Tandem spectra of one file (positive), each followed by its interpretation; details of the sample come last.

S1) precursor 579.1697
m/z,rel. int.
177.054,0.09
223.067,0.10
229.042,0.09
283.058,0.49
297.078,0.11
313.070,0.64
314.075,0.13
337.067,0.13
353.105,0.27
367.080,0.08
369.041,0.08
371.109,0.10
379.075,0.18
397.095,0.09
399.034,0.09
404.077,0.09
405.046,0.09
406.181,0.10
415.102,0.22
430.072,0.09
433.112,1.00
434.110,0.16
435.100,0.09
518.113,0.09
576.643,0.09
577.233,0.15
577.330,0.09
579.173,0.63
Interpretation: Vitexin-2''-O-rhamnoside, CC1OC(OC2C(c3c(O)cc(O)c4c(=O)cc(-c5ccc(O)cc5)oc34)OC(CO)C(O)C2O)C(O)C(O)C1O or a close isomer (C27H30O14, [M+H]+). RT = 135 s.
Ranked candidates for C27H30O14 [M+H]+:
- Vitexin-2''-O-rhamnoside, CC1OC(OC2C(c3c(O)cc(O)c4c(=O)cc(-c5ccc(O)cc5)oc34)OC(CO)C(O)C2O)C(O)C(O)C1O, p=0.16
- CC1OC(Oc2ccccc2-c2cc(=O)c3c(O)cc(O)c(C4OC(CO)C(O)C(O)C4O)c3o2)C(O)C(O)C1O, p=0.04
- something else, p=0.80
Peak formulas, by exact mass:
- m/z 177.054 C10H9O3+
- m/z 283.058 C16H11O5+
- m/z 297.078 C10H17O10+
- m/z 313.070 C17H13O6+
- m/z 337.067 C19H13O6+
- m/z 353.105 C13H21O11+
- m/z 367.080 C20H15O7+
- m/z 369.041 C15H13O11+
- m/z 371.109 C20H19O7+
- m/z 397.095 C14H21O13+
- m/z 405.046 C18H13O11+
- m/z 415.102 C21H19O9+
- m/z 433.112 C21H21O10+
- m/z 579.173 C27H31O14+ (precursor)

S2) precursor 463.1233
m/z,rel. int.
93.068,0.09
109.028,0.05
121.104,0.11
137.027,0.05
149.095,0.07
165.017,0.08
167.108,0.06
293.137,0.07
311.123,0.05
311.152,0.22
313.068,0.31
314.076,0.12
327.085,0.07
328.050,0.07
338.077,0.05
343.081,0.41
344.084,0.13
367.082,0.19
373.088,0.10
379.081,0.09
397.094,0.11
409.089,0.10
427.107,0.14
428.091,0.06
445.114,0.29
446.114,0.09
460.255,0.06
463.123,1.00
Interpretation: Composition C22H23O11+; not identified further. RT = 147 s.
Peak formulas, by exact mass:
- m/z 93.068 C7H9+
- m/z 109.028 C6H5O2+
- m/z 149.095 C10H13O+
- m/z 165.017 C8H5O4+
- m/z 167.108 C10H15O2+
- m/z 313.068 C17H13O6+
- m/z 327.085 C18H15O6+
- m/z 343.081 C18H15O7+
- m/z 367.082 C20H15O7+ loss of C2H8O4
- m/z 373.088 C19H17O8+ loss of C3H6O3
- m/z 379.081 C21H15O7+ loss of CH8O4
- m/z 397.094 C21H17O8+ loss of CH6O3
- m/z 409.089 C22H17O8+ loss of 3 H2O
- m/z 445.114 C22H21O10+ loss of H2O
- m/z 463.123 C22H23O11+ (precursor)

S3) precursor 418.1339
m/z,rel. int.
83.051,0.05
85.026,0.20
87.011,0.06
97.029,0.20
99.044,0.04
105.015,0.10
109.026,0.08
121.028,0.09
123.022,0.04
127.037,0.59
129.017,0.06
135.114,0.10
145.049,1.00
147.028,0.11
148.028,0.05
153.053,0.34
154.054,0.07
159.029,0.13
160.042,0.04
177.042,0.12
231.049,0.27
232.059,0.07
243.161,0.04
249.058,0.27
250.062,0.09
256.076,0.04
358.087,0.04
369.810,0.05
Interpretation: Likely formula C17H20O11 ([M+NH4]+, ion C17H24NO11+). Class: Organooxygen compounds. RT = 148 s.
Ranked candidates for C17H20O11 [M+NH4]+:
- COC(=O)c1ccccc1OC1OC(COC(=O)CC(=O)O)C(O)C(O)C1O (in silico), p=0.11
- something else, p=0.89
Peak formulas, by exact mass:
- m/z 97.029 C5H5O2+
- m/z 99.044 C5H7O2+
- m/z 121.028 C7H5O2+
- m/z 127.037 C6H7O3+
- m/z 129.017 C5H5O4+
- m/z 145.049 C6H9O4+
- m/z 147.028 C5H7O5+
- m/z 153.053 C8H9O3+
- m/z 159.029 C6H7O5+
- m/z 231.049 C9H11O7+
- m/z 249.058 C9H13O8+

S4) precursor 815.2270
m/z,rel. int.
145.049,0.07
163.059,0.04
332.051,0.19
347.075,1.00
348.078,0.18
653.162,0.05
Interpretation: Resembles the [M+H]+ spectrum of 3-O-[b-D-Apiofuranosyl-(1-2)-[b-D-glucopyranosyl-( (COc1cc(-c2oc3cc(O)c(OC)c(O)c3c(=O)c2OC2OC(COC3OC(CO)C(O)C(O)C3O)C(O)C(O)C2OC2OCC(O)(CO)C2O)ccc1O, m/z 803.2240); the precursor differs by +C. Formula C35H42O22, [M+H]+. The link is tentative. RT = 148 s.
Peak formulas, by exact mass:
- m/z 145.049 C6H9O4+
- m/z 347.075 C17H15O8+

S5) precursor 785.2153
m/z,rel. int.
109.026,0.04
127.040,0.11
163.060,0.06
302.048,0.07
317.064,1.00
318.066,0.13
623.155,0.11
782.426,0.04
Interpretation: Likely formula C34H40O21 ([M+H]+, ion C34H41O21+). RT = 150 s.
Peak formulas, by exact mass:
- m/z 127.040 C6H7O3+
- m/z 163.060 C6H11O5+
- m/z 317.064 C16H13O7+
- m/z 623.155 C28H31O16+

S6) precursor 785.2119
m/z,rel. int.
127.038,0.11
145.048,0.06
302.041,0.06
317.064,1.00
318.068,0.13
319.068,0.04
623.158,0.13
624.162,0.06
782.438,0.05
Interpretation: Likely formula C34H40O21 ([M+H]+, ion C34H41O21+). RT = 151 s.
Peak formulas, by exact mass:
- m/z 127.038 C6H7O3+
- m/z 145.048 C6H9O4+
- m/z 317.064 C16H13O7+
- m/z 623.158 C28H31O16+

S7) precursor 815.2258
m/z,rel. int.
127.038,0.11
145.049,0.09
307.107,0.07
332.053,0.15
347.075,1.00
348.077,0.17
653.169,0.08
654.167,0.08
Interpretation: Likely formula C35H42O22 ([M+H]+, ion C35H43O22+). RT = 153 s.
Ranked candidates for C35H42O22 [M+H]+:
- COc1cc(-c2oc3c(OC)c(O)cc(O)c3c(=O)c2OC2OC(COC(=O)CC(C)(O)CC(=O)OC3OC(CO)C(O)C(O)C3O)C(O)C(O)C2O)ccc1O, p=0.16
- something else, p=0.84
Peak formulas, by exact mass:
- m/z 127.038 C6H7O3+
- m/z 145.049 C6H9O4+
- m/z 347.075 C17H15O8+
- m/z 653.169 C29H33O17+

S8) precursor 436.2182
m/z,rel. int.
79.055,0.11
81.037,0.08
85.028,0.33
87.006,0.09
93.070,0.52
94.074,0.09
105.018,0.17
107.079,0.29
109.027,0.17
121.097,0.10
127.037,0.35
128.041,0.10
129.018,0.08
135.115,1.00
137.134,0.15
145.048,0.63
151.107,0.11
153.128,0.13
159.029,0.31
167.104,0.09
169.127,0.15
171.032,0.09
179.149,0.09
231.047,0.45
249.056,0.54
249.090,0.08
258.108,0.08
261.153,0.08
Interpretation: Likely formula C19H30O10 ([M+NH4]+, ion C19H34NO10+). Class: Prenol lipids. RT = 155 s.
Ranked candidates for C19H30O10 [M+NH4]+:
- CC(C)C1=CC(OC2OC(COC(=O)CC(=O)O)C(O)C(O)C2O)C(C)(O)CC1, p=0.16
- CC(C)C1=C(OC2OC(COC(=O)CC(=O)O)C(O)C(O)C2O)CC(C)(O)CC1, p=0.06
- something else, p=0.78
Peak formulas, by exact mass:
- m/z 79.055 C6H7+
- m/z 85.028 C4H5O2+
- m/z 87.006 C3H3O3+
- m/z 93.070 C7H9+
- m/z 105.018 C3H5O4+
- m/z 109.027 C6H5O2+
- m/z 127.037 C6H7O3+
- m/z 129.018 C5H5O4+
- m/z 135.115 C10H15+
- m/z 145.048 C6H9O4+
- m/z 153.128 C10H17O+
- m/z 159.029 C6H7O5+
- m/z 231.047 C9H11O7+

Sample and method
Organism: Citrus sinensis
Mass spectrometer: maXis 4G
Sample: material: leaf; extract: ethanol (100%)
Data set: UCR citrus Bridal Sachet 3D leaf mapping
